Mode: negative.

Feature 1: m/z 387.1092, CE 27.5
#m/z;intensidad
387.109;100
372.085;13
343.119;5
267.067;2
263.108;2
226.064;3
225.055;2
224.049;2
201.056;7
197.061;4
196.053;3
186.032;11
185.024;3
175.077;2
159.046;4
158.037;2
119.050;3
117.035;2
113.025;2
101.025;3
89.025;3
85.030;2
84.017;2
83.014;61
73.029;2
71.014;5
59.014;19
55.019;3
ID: Ion C20H19O8-, likely [M-H]- of C20H20O8; structure open.
Peaks:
- m/z 387.109 precursor
- m/z 372.085 C19H16O8-•
- m/z 343.119 C19H19O6- loss of CO2
- m/z 267.067 C16H11O4-
- m/z 201.056 C12H9O3-
- m/z 197.061 C13H9O2-
- m/z 186.032 C11H6O3-•
- m/z 159.046 C10H7O2-
- m/z 119.050 C8H7O-
- m/z 101.025 C4H5O3-
- m/z 89.025 C3H5O3-
- m/z 83.014 C4H3O2-
- m/z 71.014 C3H3O2-
- m/z 59.014 C2H3O2-
- m/z 55.019 C3H3O-

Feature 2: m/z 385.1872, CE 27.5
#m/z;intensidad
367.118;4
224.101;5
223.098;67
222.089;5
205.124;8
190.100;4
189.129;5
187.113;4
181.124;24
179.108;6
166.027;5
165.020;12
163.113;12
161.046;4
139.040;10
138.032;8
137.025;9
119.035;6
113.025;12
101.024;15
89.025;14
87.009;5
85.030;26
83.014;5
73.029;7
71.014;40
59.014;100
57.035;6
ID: Ion C19H29O8-, likely [M-H]- of C19H30O8; structure open.
Peaks:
- m/z 223.098 C12H15O4-
- m/z 205.124 C13H17O2-
- m/z 189.129 C13H17O-
- m/z 181.124 C11H17O2-
- m/z 179.108 C11H15O2-
- m/z 165.020 C8H5O4-
- m/z 163.113 C11H15O-
- m/z 161.046 C6H9O5-
- m/z 139.040 C7H7O3-
- m/z 137.025 C7H5O3-
- m/z 119.035 C4H7O4-
- m/z 113.025 C5H5O3-
- m/z 101.024 C4H5O3-
- m/z 89.025 C3H5O3-
- m/z 87.009 C3H3O3-
- m/z 85.030 C4H5O2-
- m/z 83.014 C4H3O2-
- m/z 73.029 C3H5O2-
- m/z 71.014 C3H3O2-
- m/z 59.014 C2H3O2-
- m/z 57.035 C3H5O-

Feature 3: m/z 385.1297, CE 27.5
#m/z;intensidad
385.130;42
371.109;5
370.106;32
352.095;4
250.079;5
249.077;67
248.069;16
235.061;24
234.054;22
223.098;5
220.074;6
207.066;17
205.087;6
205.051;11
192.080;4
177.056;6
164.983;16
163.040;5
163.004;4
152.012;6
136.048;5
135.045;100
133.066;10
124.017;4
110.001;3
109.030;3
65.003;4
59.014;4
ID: Ion C21H21O7-, likely [M-H]- of C21H22O7; structure open.
Peaks:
- m/z 385.130 precursor
- m/z 370.106 C20H18O7-•
- m/z 249.077 C13H13O5-
- m/z 248.069 C13H12O5-•
- m/z 235.061 C12H11O5-
- m/z 234.054 C12H10O5-•
- m/z 223.098 C12H15O4-
- m/z 207.066 C11H11O4-
- m/z 205.087 C12H13O3-
- m/z 205.051 C11H9O4-
- m/z 177.056 C10H9O3-
- m/z 163.040 C9H7O3-
- m/z 135.045 C8H7O2-
- m/z 133.066 C9H9O-
- m/z 65.003 C4HO-
Possible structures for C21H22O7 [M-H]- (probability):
- COc1c(O)c(CC=C(C)C)c2c(c1O)C(=O)CC(c1ccc(O)c(O)c1)O2 (in silico) (0.13)
- other (0.87)

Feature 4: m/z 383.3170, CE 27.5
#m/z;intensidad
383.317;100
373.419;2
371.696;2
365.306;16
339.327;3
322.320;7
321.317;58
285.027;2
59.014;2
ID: Ion C23H43O4-, likely [M-H]- of C23H44O4; structure open.
Peaks:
- m/z 383.317 precursor
- m/z 365.306 C23H41O3- loss of H2O
- m/z 339.327 C22H43O2- loss of CO2
- m/z 321.317 C22H41O- loss of CH2O3

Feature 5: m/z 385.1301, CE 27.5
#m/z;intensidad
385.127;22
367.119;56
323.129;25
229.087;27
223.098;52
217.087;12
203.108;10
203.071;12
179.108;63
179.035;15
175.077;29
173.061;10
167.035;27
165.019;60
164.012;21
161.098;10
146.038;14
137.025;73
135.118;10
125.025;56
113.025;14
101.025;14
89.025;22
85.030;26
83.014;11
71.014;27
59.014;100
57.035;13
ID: Ion C21H21O7-, likely [M-H]- of C21H22O7; structure open.
Peaks:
- m/z 385.127 precursor
- m/z 367.119 C21H19O6- loss of H2O
- m/z 323.129 C20H19O4- loss of CH2O3
- m/z 229.087 C14H13O3-
- m/z 223.098 C12H15O4-
- m/z 217.087 C13H13O3-
- m/z 203.108 C13H15O2-
- m/z 203.071 C12H11O3-
- m/z 179.108 C11H15O2-
- m/z 179.035 C9H7O4-
- m/z 175.077 C11H11O2-
- m/z 173.061 C11H9O2-
- m/z 167.035 C8H7O4-
- m/z 165.019 C8H5O4-
- m/z 161.098 C11H13O-
- m/z 146.038 C9H6O2-•
- m/z 137.025 C7H5O3-
- m/z 135.118 C10H15-
- m/z 125.025 C6H5O3-
- m/z 113.025 C5H5O3-
- m/z 101.025 C4H5O3-
- m/z 89.025 C3H5O3-
- m/z 85.030 C4H5O2-
- m/z 83.014 C4H3O2-
- m/z 71.014 C3H3O2-
- m/z 59.014 C2H3O2-
- m/z 57.035 C3H5O-

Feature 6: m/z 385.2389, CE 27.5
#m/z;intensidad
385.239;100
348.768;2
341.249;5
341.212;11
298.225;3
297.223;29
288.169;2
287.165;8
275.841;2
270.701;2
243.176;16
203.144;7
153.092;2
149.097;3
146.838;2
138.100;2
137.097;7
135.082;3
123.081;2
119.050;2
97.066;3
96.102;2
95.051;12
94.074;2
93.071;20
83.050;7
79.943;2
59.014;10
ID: Ion C24H33O4-, likely [M-H]- of C24H34O4; structure open.
Peaks:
- m/z 385.239 precursor
- m/z 341.249 C23H33O2- loss of CO2
- m/z 341.212 C22H29O3- loss of C2H4O
- m/z 297.223 C21H29O- loss of C3H4O3
- m/z 287.165 C18H23O3- loss of C6H10O
- m/z 243.176 C17H23O-
- m/z 203.144 C14H19O-
- m/z 153.092 C9H13O2-
- m/z 149.097 C10H13O-
- m/z 137.097 C9H13O-
- m/z 135.082 C9H11O-
- m/z 123.081 C8H11O-
- m/z 119.050 C8H7O-
- m/z 97.066 C6H9O-
- m/z 95.051 C6H7O-
- m/z 93.071 C7H9-
- m/z 83.050 C5H7O-
- m/z 59.014 C2H3O2-
Possible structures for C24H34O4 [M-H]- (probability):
- Atranone D, CC1=CC2C(=C(C)CCC3(C)C(=O)C=C(C(C)C)C3CC1)OC(=O)C2C(C)O (0.21)
- 3,12-Dioxo-5beta-chol-14-en-24-oic Acid, CC(CCC(=O)O)C1CC=C2C3CCC4CC(=O)CCC4(C)C3CC(=O)C21C (0.05)
- CC(CC#CC1CC1)C(O)C=CC1C(C)CC(=O)C1CCCCC=CC(=O)O (0.04)
- CC#CCC1(CCC=CC2C(O)CC(=O)C2CC=CCCCC(=O)O)CCC1 (0.04)
- CC1CC(O)C(CC=CCCCC(=O)O)C1C=CC(O)CCc1ccccc1 (0.03)
- other (0.63)

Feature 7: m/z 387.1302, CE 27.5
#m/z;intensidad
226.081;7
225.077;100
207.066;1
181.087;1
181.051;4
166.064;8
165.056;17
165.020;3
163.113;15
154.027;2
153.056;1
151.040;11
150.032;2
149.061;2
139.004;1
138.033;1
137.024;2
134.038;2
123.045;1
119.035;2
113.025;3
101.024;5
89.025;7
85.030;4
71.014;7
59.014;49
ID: Ion C17H23O10-, likely [M-H]- of C17H24O10; structure open.
Peaks:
- m/z 225.077 C11H13O5-
- m/z 165.056 C9H9O3-
- m/z 163.113 C11H15O-
- m/z 151.040 C8H7O3-
- m/z 101.024 C4H5O3-
- m/z 89.025 C3H5O3-
- m/z 71.014 C3H3O2-
- m/z 59.014 C2H3O2-

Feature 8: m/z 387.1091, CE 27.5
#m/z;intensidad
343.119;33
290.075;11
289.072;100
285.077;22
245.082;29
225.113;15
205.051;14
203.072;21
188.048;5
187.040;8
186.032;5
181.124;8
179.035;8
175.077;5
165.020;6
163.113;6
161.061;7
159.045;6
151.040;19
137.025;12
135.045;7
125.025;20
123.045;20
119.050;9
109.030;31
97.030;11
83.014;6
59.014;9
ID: Ion C20H19O8-, likely [M-H]- of C20H20O8; structure open.
Peaks:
- m/z 343.119 C19H19O6- loss of CO2
- m/z 289.072 C15H13O6- loss of C5H6O2
- m/z 285.077 C16H13O5-
- m/z 245.082 C14H13O4-
- m/z 205.051 C11H9O4-
- m/z 203.072 C12H11O3-
- m/z 187.040 C11H7O3-
- m/z 179.035 C9H7O4-
- m/z 175.077 C11H11O2-
- m/z 165.020 C8H5O4-
- m/z 161.061 C10H9O2-
- m/z 159.045 C10H7O2-
- m/z 151.040 C8H7O3-
- m/z 137.025 C7H5O3-
- m/z 135.045 C8H7O2-
- m/z 125.025 C6H5O3-
- m/z 123.045 C7H7O2-
- m/z 119.050 C8H7O-
- m/z 109.030 C6H5O2-
- m/z 97.030 C5H5O2-
- m/z 83.014 C4H3O2-
- m/z 59.014 C2H3O2-

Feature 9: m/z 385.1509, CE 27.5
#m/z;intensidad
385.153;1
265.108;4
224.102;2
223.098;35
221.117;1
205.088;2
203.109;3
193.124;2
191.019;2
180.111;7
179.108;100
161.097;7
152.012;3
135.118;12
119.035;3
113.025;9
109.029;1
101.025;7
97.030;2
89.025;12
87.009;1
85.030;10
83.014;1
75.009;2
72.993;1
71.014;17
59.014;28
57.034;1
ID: Ion C18H25O9-, likely [M-H]- of C18H26O9; structure open.
Peaks:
- m/z 385.153 precursor
- m/z 265.108 C14H17O5-
- m/z 223.098 C12H15O4-
- m/z 179.108 C11H15O2-
- m/z 161.097 C11H13O-
- m/z 135.118 C10H15-
- m/z 113.025 C5H5O3-
- m/z 101.025 C4H5O3-
- m/z 89.025 C3H5O3-
- m/z 85.030 C4H5O2-
- m/z 71.014 C3H3O2-
- m/z 59.014 C2H3O2-

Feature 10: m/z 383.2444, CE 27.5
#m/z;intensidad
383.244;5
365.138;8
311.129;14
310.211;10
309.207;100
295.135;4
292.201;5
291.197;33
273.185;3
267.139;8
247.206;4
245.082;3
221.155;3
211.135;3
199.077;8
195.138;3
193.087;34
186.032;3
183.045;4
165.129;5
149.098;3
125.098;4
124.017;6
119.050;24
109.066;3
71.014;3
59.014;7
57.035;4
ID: The ion is C21H35O6-.
Peaks:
- m/z 383.244 precursor
- m/z 309.207 C18H29O4- loss of C3H6O2
- m/z 291.197 C18H27O3- loss of C3H8O3
- m/z 267.139 C18H19O2-
- m/z 199.077 C13H11O2-
- m/z 193.087 C11H13O3-
- m/z 183.045 C12H7O2-
- m/z 165.129 C11H17O-
- m/z 125.098 C8H13O-
- m/z 119.050 C8H7O-
- m/z 59.014 C2H3O2-
- m/z 57.035 C3H5O-

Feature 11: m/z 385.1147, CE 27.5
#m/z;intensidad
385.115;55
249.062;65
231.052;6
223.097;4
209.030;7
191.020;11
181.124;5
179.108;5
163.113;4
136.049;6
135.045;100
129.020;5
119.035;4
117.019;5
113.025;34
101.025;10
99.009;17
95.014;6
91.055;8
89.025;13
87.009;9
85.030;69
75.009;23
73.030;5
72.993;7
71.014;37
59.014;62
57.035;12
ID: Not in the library, but it fragments like 6-(3-benzoyloxy-2-hydroxypropoxy)-3,4,5-trihydroxyoxane-2-carboxylic acid (O=C(OCC(O)COC1OC(C(=O)O)C(O)C(O)C1O)c1ccccc1) offset by +14.0157 = +CH2. Ion C17H21O10-, neutral C17H22O10. Reads as one more CH2 (methylated form or homolog). The formula is firmer than the structure. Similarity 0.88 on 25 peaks.
Peaks:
- m/z 385.115 precursor
- m/z 249.062 C9H13O8-
- m/z 231.052 C9H11O7-
- m/z 135.045 C8H7O2-
- m/z 129.020 C5H5O4-
- m/z 117.019 C4H5O4-
- m/z 113.025 C5H5O3-
- m/z 101.025 C4H5O3-
- m/z 99.009 C4H3O3-
- m/z 95.014 C5H3O2-
- m/z 89.025 C3H5O3-
- m/z 87.009 C3H3O3-
- m/z 85.030 C4H5O2-
- m/z 75.009 C2H3O3-
- m/z 73.030 C3H5O2-
- m/z 72.993 C2HO3-
- m/z 71.014 C3H3O2-
- m/z 59.014 C2H3O2-
- m/z 57.035 C3H5O-

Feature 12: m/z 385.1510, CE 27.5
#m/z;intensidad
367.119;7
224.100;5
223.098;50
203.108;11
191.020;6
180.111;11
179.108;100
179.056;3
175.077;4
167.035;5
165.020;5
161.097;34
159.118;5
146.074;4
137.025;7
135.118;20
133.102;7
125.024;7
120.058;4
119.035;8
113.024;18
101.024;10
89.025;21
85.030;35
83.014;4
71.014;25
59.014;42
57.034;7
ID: Ion C18H25O9-, likely [M-H]- of C18H26O9; structure open.
Peaks:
- m/z 223.098 C12H15O4-
- m/z 203.108 C13H15O2-
- m/z 191.020 C6H7O7-
- m/z 179.108 C11H15O2-
- m/z 167.035 C8H7O4-
- m/z 165.020 C8H5O4-
- m/z 161.097 C11H13O-
- m/z 159.118 C12H15-
- m/z 137.025 C7H5O3-
- m/z 135.118 C10H15-
- m/z 133.102 C10H13-
- m/z 125.024 C6H5O3-
- m/z 119.035 C4H7O4-
- m/z 113.024 C5H5O3-
- m/z 101.024 C4H5O3-
- m/z 89.025 C3H5O3-
- m/z 85.030 C4H5O2-
- m/z 83.014 C4H3O2-
- m/z 71.014 C3H3O2-
- m/z 59.014 C2H3O2-
- m/z 57.034 C3H5O-

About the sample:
Study organism: Rhynchosia volubilis
Instrument: Q Exactive
Title: Reference metabolome of Rhynchosia volubilis, several tissues, redundant spectra removed
